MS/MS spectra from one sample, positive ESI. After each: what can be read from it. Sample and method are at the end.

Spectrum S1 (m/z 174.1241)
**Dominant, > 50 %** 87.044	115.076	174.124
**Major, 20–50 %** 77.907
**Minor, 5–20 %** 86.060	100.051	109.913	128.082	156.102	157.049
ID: C7H16N3O2+; most likely C7H15N3O2 as [M+H]+. No structure assigned. Class: Carboxylic acids and derivatives. Confidence 0.94. It comes off at 0.6 min.
Peak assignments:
- 86.060 C4H8NO+
- 87.044 C4H7O2+
- 100.051 C3H6N3O+
- 115.076 C6H11O2+
- 128.082 C5H10N3O+
- 174.124 C7H16N3O2+ precursor
Ranked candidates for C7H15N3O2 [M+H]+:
- ethyl 4-(diaminomethylideneamino)butanoate, CCOC(=O)CCCNC(=N)N (in silico), p=0.17
- something else, p=0.83

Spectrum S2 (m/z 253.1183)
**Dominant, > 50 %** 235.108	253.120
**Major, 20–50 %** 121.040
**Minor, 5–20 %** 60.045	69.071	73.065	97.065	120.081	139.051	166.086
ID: C12H17N2O4+; most likely C12H16N2O4 as [M+H]+. No structure assigned. Confidence 0.75. It comes off at 0.6 min.
Peak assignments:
- 60.045 C2H6NO+
- 69.071 C5H9+
- 73.065 C4H9O+
- 97.065 C6H9O+
- 120.081 C8H10N+
- 121.040 C6H5N2O+
- 139.051 C6H7N2O2+
- 166.086 C9H12NO2+
- 235.108 C12H15N2O3+
- 253.120 C12H17N2O4+ precursor

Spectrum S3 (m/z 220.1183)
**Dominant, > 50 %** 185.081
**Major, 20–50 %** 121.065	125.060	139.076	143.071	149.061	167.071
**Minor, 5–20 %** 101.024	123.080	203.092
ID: C9H18NO5+; most likely C9H14O5 as [M+NH4]+. No structure assigned. Confidence 0.98. It comes off at 0.7 min.
Peak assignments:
- 101.024 C4H5O3+
- 121.065 C8H9O+
- 123.080 C8H11O+
- 125.060 C7H9O2+
- 139.076 C8H11O2+
- 143.071 C7H11O3+
- 149.061 C9H9O2+
- 167.071 C9H11O3+
- 185.081 C9H13O4+
- 203.092 C9H15O5+
Ranked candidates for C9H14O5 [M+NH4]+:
- 3-hydroxy-4-(6-oxooxan-2-yl)butanoic acid, O=C(O)CC(O)CC1CCCC(=O)O1, p=0.04
- 4-oxononanedioic acid, O=C(O)CCCCC(=O)CCC(=O)O, p=0.04
- O=C(O)CCC1CCC(CC(=O)O)O1 (in silico), p=0.03
- something else, p=0.89

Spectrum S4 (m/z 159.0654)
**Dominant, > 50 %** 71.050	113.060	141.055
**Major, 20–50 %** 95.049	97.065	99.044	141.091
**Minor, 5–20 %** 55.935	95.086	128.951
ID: Composition C7H11O4+; not identified further. Confidence 1.00. It comes off at 0.7 min.
Peak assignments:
- 71.050 C4H7O+
- 95.049 C6H7O+
- 97.065 C6H9O+
- 99.044 C5H7O2+
- 113.060 C6H9O2+
- 141.055 C7H9O3+

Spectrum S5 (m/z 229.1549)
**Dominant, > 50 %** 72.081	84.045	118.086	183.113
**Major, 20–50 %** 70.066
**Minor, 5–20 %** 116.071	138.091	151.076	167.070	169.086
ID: C11H21N2O3+; most likely C11H20N2O3 as [M+H]+. No structure assigned. Class: Carboxylic acids and derivatives. Confidence 0.87. It comes off at 0.8 min.
Peak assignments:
- 70.066 C4H8N+
- 72.081 C4H10N+
- 84.045 C4H6NO+
- 116.071 C5H10NO2+
- 118.086 C5H12NO2+
- 138.091 C8H12NO+
- 151.076 C9H11O2+
- 169.086 C9H13O3+
- 183.113 C9H15N2O2+

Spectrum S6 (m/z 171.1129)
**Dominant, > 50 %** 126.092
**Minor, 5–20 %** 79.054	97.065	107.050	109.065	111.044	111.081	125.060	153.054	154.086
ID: Composition C8H15N2O2+; not identified further. Confidence 1.00. It comes off at 0.8 min.
Peak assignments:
- 79.054 C6H7+
- 97.065 C6H9O+
- 107.050 C7H7O+
- 109.065 C7H9O+
- 111.044 C6H7O2+
- 111.081 C7H11O+
- 125.060 C7H9O2+
- 126.092 C7H12NO+
- 154.086 C8H12NO2+

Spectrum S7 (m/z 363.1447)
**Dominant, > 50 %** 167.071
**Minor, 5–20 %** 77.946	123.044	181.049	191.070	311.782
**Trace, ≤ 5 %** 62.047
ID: C19H23O7+; most likely C19H22O7 as [M+H]+. No structure assigned. Confidence 0.93. It comes off at 1.7 min.
Peak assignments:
- 123.044 C7H7O2+
- 167.071 C9H11O3+
- 181.049 C9H9O4+
- 191.070 C11H11O3+

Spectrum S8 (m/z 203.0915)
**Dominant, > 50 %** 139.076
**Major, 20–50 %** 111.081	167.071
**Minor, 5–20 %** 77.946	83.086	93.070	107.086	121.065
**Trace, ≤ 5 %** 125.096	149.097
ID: C9H15O5+; most likely C9H14O5 as [M+H]+. No structure assigned. Confidence 0.89. It comes off at 1.8 min.
Peak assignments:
- 83.086 C6H11+
- 93.070 C7H9+
- 107.086 C8H11+
- 111.081 C7H11O+
- 121.065 C8H9O+
- 125.096 C8H13O+
- 139.076 C8H11O2+
- 167.071 C9H11O3+

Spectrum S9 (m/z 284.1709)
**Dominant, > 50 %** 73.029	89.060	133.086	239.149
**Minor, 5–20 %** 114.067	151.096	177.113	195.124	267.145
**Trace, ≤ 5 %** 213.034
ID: C11H26NO7+; most likely C11H22O7 as [M+NH4]+. No structure assigned. Class: Carboxylic acids and derivatives. Confidence 0.93. It comes off at 2.0 min.
Peak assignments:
- 73.029 C3H5O2+
- 89.060 C4H9O2+
- 133.086 C6H13O3+
- 151.096 C6H15O4+
- 177.113 C8H17O4+
- 195.124 C8H19O5+
- 239.149 C10H23O6+
- 267.145 C11H23O7+
Ranked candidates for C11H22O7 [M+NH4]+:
- O=COCCOCCOCCOCCOCCO (in silico), p=0.21
- something else, p=0.79

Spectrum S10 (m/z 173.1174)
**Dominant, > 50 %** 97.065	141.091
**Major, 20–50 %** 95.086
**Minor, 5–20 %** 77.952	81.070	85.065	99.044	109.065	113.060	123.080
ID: Composition C9H17O3+; not identified further. Confidence 1.00. It comes off at 2.0 min.
Peak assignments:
- 81.070 C6H9+
- 85.065 C5H9O+
- 95.086 C7H11+
- 97.065 C6H9O+
- 99.044 C5H7O2+
- 109.065 C7H9O+
- 113.060 C6H9O2+
- 123.080 C8H11O+
- 141.091 C8H13O2+

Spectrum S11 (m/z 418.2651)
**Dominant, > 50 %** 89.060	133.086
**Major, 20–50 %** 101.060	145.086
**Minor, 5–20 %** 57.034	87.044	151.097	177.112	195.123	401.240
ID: C17H40NO10+; most likely C17H36O10 as [M+NH4]+. No structure assigned. Class: Glycerolipids. Confidence 0.98. It comes off at 2.2 min.
Peak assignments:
- 57.034 C3H5O+
- 87.044 C4H7O2+
- 89.060 C4H9O2+
- 101.060 C5H9O2+
- 133.086 C6H13O3+
- 145.086 C7H13O3+
- 151.097 C6H15O4+
- 177.112 C8H17O4+
- 195.123 C8H19O5+
- 401.240 C17H37O10+
Ranked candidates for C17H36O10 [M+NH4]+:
- OCCOCCOCCOCCOCCOCC(O)COCCOCCO (in silico), p=0.08
- OCCOCCOCCOCCOCC(O)COCCOCCOCCO (in silico), p=0.07
- something else, p=0.85

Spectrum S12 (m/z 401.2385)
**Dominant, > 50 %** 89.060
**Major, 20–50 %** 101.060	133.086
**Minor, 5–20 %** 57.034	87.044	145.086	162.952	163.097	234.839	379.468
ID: C17H37O10+; most likely C17H36O10 as [M+H]+. No structure assigned. Confidence 0.97. It comes off at 2.2 min.
Peak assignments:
- 57.034 C3H5O+
- 87.044 C4H7O2+
- 89.060 C4H9O2+
- 101.060 C5H9O2+
- 133.086 C6H13O3+
- 145.086 C7H13O3+
- 163.097 C7H15O4+
Ranked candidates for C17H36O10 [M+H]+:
- OCCOCCOCCOCCOCC(O)COCCOCCOCCO (in silico), p=0.08
- OCCOCCOCCOCCOCC(CO)OCCOCCOCCO (in silico), p=0.03
- something else, p=0.89

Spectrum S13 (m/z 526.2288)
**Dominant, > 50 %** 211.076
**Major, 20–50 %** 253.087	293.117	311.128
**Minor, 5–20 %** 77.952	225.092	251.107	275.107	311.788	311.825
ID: Unknown. It comes off at 2.3 min.

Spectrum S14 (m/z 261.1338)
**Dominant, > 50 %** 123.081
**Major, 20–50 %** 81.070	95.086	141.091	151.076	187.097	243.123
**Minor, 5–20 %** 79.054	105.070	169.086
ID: Composition C12H21O6+; not identified further. Confidence 0.99. It comes off at 2.3 min.
Peak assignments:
- 79.054 C6H7+
- 81.070 C6H9+
- 95.086 C7H11+
- 105.070 C8H9+
- 123.081 C8H11O+
- 141.091 C8H13O2+
- 151.076 C9H11O2+
- 169.086 C9H13O3+
- 187.097 C9H15O4+
- 243.123 C12H19O5+

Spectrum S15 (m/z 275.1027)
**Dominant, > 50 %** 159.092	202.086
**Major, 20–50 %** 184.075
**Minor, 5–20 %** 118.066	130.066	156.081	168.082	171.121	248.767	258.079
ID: Best formula C14H14N2O4 as [M+H]+; not identified further. It comes off at 2.3 min.
Peak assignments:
- 118.066 C8H8N+
- 130.066 C9H8N+
- 156.081 C11H10N+
- 159.092 C10H11N2+
- 168.082 C12H10N+
- 184.075 C12H10NO+
- 202.086 C12H12NO2+

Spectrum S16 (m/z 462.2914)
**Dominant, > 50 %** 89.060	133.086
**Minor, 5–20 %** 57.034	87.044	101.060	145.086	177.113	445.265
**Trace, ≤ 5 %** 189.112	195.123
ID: C19H44NO11+; most likely C19H40O11 as [M+NH4]+. No structure assigned. Confidence 0.99. It comes off at 2.3 min.
Peak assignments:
- 57.034 C3H5O+
- 87.044 C4H7O2+
- 89.060 C4H9O2+
- 101.060 C5H9O2+
- 133.086 C6H13O3+
- 145.086 C7H13O3+
- 177.113 C8H17O4+
- 195.123 C8H19O5+
- 445.265 C19H41O11+
Ranked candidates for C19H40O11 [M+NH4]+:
- OCCOCCOCCOCCOCC(O)COCCOCCOCCOCCO (in silico), p=0.06
- OCCOCCOCCOCCOCCOCC(O)COCCOCCOCCO (in silico), p=0.05
- something else, p=0.89

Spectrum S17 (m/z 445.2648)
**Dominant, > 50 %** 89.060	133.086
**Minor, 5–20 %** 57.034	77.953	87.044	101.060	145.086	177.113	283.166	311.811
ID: C19H41O11+; most likely C19H40O11 as [M+H]+. No structure assigned. Class: Glycerolipids. Confidence 0.96. It comes off at 2.3 min.
Peak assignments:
- 57.034 C3H5O+
- 87.044 C4H7O2+
- 89.060 C4H9O2+
- 101.060 C5H9O2+
- 133.086 C6H13O3+
- 145.086 C7H13O3+
- 177.113 C8H17O4+

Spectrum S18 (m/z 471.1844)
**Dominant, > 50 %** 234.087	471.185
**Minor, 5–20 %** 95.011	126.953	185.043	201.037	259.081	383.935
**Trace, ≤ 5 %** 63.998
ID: C20H32NaO11+; most likely C20H32O11 as [M+Na]+. No structure assigned. Confidence 0.95. It comes off at 2.4 min.
Peak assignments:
- 95.011 C3H4NaO2+
- 185.043 C6H10NaO5+
- 201.037 C6H10NaO6+
- 234.087 C11H15NaO4+•
- 259.081 C11H15O7+
- 471.185 C20H32NaO11+ precursor
Ranked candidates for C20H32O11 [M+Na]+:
- COc1cc(OC(CO)COC2OC(CO)C(O)C(O)C2O)c(OC)cc1CCCO, p=0.27
- COc1cc(CCCO)cc(OC)c1OC(CO)COC1OC(CO)C(O)C(O)C1O (in silico), p=0.14
- something else, p=0.59

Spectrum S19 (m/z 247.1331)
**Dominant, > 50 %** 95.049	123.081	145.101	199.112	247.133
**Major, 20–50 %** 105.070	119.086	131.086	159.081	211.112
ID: Composition C15H19O3+; not identified further. Confidence 1.00. It comes off at 2.4 min.
Peak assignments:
- 95.049 C6H7O+
- 105.070 C8H9+
- 119.086 C9H11+
- 123.081 C8H11O+
- 131.086 C10H11+
- 145.101 C11H13+
- 159.081 C11H11O+
- 199.112 C14H15O+
- 211.112 C15H15O+
- 247.133 C15H19O3+ precursor

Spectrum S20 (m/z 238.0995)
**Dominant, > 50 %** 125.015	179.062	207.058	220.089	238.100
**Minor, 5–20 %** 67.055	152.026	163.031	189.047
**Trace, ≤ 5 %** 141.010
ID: Neutral formula C13H16ClNO ([M+H]+); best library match Ketamine, SMILES CNC1(c2ccccc2Cl)CCCCC1=O. (Benzene and substituted derivatives). It comes off at 2.4 min.
Peak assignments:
- 67.055 C5H7+
- 125.015 C7H6Cl+ chlorobenzyl
- 141.010 C7H6ClO+
- 152.026 C8H7ClN+
- 163.031 C10H8Cl+
- 179.062 C11H12Cl+
- 189.047 C12H10Cl+
- 207.058 C12H12ClO+
- 220.089 C13H15ClN+
- 238.100 C13H17ClNO+ precursor

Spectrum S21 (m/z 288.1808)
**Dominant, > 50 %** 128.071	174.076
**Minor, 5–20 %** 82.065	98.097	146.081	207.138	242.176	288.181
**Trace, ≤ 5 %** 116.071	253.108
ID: C14H26NO5+; most likely C14H25NO5 as [M+H]+. No structure assigned. Confidence 0.98. It comes off at 2.4 min.
Peak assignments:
- 82.065 C5H8N+
- 98.097 C6H12N+
- 116.071 C5H10NO2+
- 128.071 C6H10NO2+
- 146.081 C6H12NO3+
- 174.076 C7H12NO4+
- 207.138 C13H19O2+
- 242.176 C13H24NO3+
- 288.181 C14H26NO5+ precursor

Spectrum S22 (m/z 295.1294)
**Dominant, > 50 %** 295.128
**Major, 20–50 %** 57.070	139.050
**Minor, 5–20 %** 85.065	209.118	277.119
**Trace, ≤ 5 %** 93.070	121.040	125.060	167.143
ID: C14H19N2O5+; most likely C14H18N2O5 as [M+H]+. No structure assigned. Confidence 0.76. It comes off at 2.4 min.
Peak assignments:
- 57.070 C4H9+
- 85.065 C5H9O+
- 93.070 C7H9+
- 121.040 C6H5N2O+
- 125.060 C7H9O2+
- 139.050 C6H7N2O2+
- 167.143 C11H19O+
- 209.118 C12H17O3+
- 277.119 C14H17N2O4+
- 295.128 C14H19N2O5+ precursor

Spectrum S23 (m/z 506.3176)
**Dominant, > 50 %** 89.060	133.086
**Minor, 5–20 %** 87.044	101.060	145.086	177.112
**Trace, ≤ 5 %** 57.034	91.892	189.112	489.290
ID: C21H48NO12+; most likely C21H44O12 as [M+NH4]+. No structure assigned. Confidence 0.98. It comes off at 2.5 min.
Peak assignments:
- 57.034 C3H5O+
- 87.044 C4H7O2+
- 89.060 C4H9O2+
- 101.060 C5H9O2+
- 133.086 C6H13O3+
- 145.086 C7H13O3+
- 177.112 C8H17O4+
Ranked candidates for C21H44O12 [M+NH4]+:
- OCCOCCOCCOCCOCCOCC(O)COCCOCCOCCOCCO (in silico), p=0.06
- OCCOCCOCCOCCOCCOCCOCC(O)COCCOCCOCCO (in silico), p=0.06
- something else, p=0.88

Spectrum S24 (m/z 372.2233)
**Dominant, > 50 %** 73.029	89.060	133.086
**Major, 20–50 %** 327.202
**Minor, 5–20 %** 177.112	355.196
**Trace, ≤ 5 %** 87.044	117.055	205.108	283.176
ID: C15H34NO9+; most likely C15H30O9 as [M+NH4]+. No structure assigned. Class: Carboxylic acids and derivatives. Confidence 0.99. It comes off at 2.5 min.
Peak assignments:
- 73.029 C3H5O2+
- 89.060 C4H9O2+
- 133.086 C6H13O3+
- 177.112 C8H17O4+
- 327.202 C14H31O8+
- 355.196 C15H31O9+
Ranked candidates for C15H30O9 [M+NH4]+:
- O=COCCOCCOCCOCCOCCOCCOCCO (in silico), p=0.22
- O=C(O)CCOCCOCCOCCOCCOCCOCCO, p=0.05
- something else, p=0.73

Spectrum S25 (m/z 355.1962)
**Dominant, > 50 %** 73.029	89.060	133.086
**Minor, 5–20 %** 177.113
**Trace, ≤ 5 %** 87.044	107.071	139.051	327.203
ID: C15H31O9+; most likely C15H30O9 as [M+H]+. No structure assigned. Class: Carboxylic acids and derivatives. Confidence 0.98. It comes off at 2.5 min.
Peak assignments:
- 73.029 C3H5O2+
- 89.060 C4H9O2+
- 133.086 C6H13O3+
- 177.113 C8H17O4+
Ranked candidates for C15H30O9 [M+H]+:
- O=COCCOCCOCCOCCOCCOCCOCCO (in silico), p=0.22
- something else, p=0.78

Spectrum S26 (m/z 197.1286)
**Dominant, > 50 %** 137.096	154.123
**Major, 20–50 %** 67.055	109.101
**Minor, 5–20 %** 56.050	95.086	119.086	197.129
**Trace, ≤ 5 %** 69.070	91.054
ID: Composition C10H17N2O2+; not identified further. Confidence 1.00. It comes off at 2.5 min.
Peak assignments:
- 56.050 C3H6N+
- 67.055 C5H7+
- 69.070 C5H9+
- 91.054 C7H7+
- 95.086 C7H11+
- 109.101 C8H13+
- 119.086 C9H11+
- 137.096 C9H13O+
- 154.123 C9H16NO+
- 197.129 C10H17N2O2+ precursor

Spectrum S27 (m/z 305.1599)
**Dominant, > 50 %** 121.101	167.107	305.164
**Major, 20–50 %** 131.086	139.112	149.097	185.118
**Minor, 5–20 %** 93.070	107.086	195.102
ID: Not annotated. It comes off at 2.5 min.

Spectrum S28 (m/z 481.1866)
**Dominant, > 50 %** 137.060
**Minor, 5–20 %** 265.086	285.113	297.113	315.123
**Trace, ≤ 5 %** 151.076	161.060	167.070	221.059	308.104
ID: Tentative composition C27H29O8+. Confidence 0.86. It comes off at 2.5 min.
Peak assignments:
- 137.060 C8H9O2+
- 265.086 C17H13O3+
- 285.113 C17H17O4+
- 297.113 C18H17O4+
- 315.123 C18H19O5+

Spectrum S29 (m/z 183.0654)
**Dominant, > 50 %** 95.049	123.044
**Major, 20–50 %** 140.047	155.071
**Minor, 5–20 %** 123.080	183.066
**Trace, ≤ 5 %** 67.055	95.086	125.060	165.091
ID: [M+H]+, C9H10O4, COc1cc(C=O)cc(OC)c1O, Syringaldehyde [level 2]. It comes off at 2.5 min.
Peak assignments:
- 67.055 C5H7+
- 95.049 C6H7O+
- 123.044 C7H7O2+
- 140.047 C7H8O3+•
- 155.071 C8H11O3+
- 183.066 C9H11O4+ precursor

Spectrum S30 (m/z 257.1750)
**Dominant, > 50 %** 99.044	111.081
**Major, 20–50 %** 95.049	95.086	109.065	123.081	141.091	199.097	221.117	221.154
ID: Composition C14H25O4+; not identified further. Confidence 0.94. It comes off at 2.5 min.
Peak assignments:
- 95.049 C6H7O+
- 95.086 C7H11+
- 99.044 C5H7O2+
- 109.065 C7H9O+
- 111.081 C7H11O+
- 123.081 C8H11O+
- 141.091 C8H13O2+
- 199.097 C10H15O4+
- 221.154 C14H21O2+

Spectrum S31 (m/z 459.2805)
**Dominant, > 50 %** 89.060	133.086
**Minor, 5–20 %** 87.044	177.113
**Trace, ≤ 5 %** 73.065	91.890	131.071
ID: Best structure, with high confidence: decaethylene glycol, OCCOCCOCCOCCOCCOCCOCCOCCOCCOCCO (C20H42O11, [M+H]+). Confidence 0.92. It comes off at 2.5 min.
Peak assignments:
- 87.044 C4H7O2+
- 89.060 C4H9O2+
- 133.086 C6H13O3+
- 177.113 C8H17O4+
Ranked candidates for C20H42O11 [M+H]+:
- decaethylene glycol, OCCOCCOCCOCCOCCOCCOCCOCCOCCOCCO, p=0.92
- something else, p=0.08

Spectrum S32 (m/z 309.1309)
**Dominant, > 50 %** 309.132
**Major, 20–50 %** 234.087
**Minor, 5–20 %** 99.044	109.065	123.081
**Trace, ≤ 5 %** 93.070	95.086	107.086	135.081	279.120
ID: C14H22NaO6+; most likely C14H22O6 as [M+Na]+. No structure assigned. Class: Benzene and substituted derivatives. Confidence 0.94. It comes off at 2.6 min.
Peak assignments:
- 93.070 C7H9+
- 95.086 C7H11+
- 99.044 C5H7O2+
- 107.086 C8H11+
- 109.065 C7H9O+
- 123.081 C8H11O+
- 135.081 C9H11O+
- 234.087 C11H15NaO4+•
- 309.132 C14H22NaO6+ precursor
Ranked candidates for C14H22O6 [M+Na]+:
- COc1cc(CCCO)cc(OC)c1OC(CO)CO, p=0.52
- something else, p=0.48

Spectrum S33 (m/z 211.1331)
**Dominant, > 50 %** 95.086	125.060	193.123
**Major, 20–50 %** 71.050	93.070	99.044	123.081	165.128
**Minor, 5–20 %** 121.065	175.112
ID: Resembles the [M+H-H2O]+ spectrum of 2-(6-hydroxy-6-methyloctyl)-2H-furan-5-one (CCC(C)(O)CCCCCC1C=CC(=O)O1, m/z 209.1536); the precursor differs by +O -CH2. That gives C12H19O3+. The scaffold is a hypothesis. It comes off at 2.7 min.
Peak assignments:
- 71.050 C4H7O+
- 93.070 C7H9+
- 95.086 C7H11+
- 99.044 C5H7O2+
- 121.065 C8H9O+
- 123.081 C8H11O+
- 125.060 C7H9O2+
- 165.128 C11H17O+
- 175.112 C12H15O+
- 193.123 C12H17O2+

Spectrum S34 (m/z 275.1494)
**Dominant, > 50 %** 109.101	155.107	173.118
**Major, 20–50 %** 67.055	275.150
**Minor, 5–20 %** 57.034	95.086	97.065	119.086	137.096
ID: Tentative composition C13H23O6+. Confidence 0.88. It comes off at 2.7 min.
Peak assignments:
- 57.034 C3H5O+
- 67.055 C5H7+
- 95.086 C7H11+
- 97.065 C6H9O+
- 109.101 C8H13+
- 119.086 C9H11+
- 137.096 C9H13O+
- 155.107 C9H15O2+
- 173.118 C9H17O3+
- 275.150 C13H23O6+ precursor

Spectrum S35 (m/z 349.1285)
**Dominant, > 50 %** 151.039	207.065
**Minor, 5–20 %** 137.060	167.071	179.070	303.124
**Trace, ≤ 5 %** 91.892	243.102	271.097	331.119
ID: Composition C18H21O7+; not identified further. Confidence 1.00. It comes off at 2.7 min.
Peak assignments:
- 137.060 C8H9O2+
- 151.039 C8H7O3+
- 167.071 C9H11O3+
- 179.070 C10H11O3+
- 207.065 C11H11O4+
- 243.102 C15H15O3+
- 271.097 C16H15O4+
- 303.124 C17H19O5+
- 331.119 C18H19O6+

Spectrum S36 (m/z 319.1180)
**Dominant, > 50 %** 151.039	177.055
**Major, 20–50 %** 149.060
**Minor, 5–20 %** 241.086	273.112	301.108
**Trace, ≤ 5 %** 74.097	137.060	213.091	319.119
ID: C17H19O6+; most likely C17H18O6 as [M+H]+. No structure assigned. Confidence 1.00. It comes off at 2.8 min.
Peak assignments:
- 149.060 C9H9O2+
- 151.039 C8H7O3+
- 177.055 C10H9O3+
- 241.086 C15H13O3+
- 273.112 C16H17O4+
- 301.108 C17H17O5+
- 319.119 C17H19O6+ precursor
Ranked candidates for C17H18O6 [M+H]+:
- COc1cc(C(=O)C(CO)c2ccc(O)c(OC)c2)ccc1O, p=0.41
- Erone, COc1cc(C(=O)C(CO)Oc2ccccc2OC)ccc1O, p=0.18
- COc1ccc(C(=O)C(O)Cc2ccc(O)c(OC)c2)c(O)c1, p=0.07
- COc1ccc(O)c(C(=O)C(CO)c2ccc(OC)c(O)c2)c1, p=0.04
- something else, p=0.30

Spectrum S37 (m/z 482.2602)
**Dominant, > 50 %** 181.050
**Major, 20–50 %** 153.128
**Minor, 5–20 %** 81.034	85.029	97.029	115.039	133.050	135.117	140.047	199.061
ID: C21H40NO11+; most likely C21H36O11 as [M+NH4]+. No structure assigned. Confidence 0.97. It comes off at 2.8 min.
Peak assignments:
- 81.034 C5H5O+
- 85.029 C4H5O2+
- 97.029 C5H5O2+
- 115.039 C5H7O3+
- 133.050 C5H9O4+
- 135.117 C10H15+
- 140.047 C7H8O3+•
- 153.128 C10H17O+
- 181.050 C9H9O4+
- 199.061 C9H11O5+

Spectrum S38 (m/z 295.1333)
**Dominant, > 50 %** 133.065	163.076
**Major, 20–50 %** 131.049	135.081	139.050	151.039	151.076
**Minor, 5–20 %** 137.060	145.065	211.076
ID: Composition C19H19O3+; not identified further. Confidence 0.99. It comes off at 2.8 min.
Peak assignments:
- 131.049 C9H7O+
- 133.065 C9H9O+
- 135.081 C9H11O+
- 137.060 C8H9O2+
- 145.065 C10H9O+
- 151.039 C8H7O3+
- 151.076 C9H11O2+
- 163.076 C10H11O2+
- 211.076 C14H11O2+

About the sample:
Source: Homo sapiens
Mass spectrometer: Q Exactive
Study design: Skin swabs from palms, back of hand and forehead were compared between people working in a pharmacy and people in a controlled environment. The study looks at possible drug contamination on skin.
Sample metadata: material: skin swab
Project: Pharm vs Control Skin study
Keywords: Skin, Metabolomics, Drugs
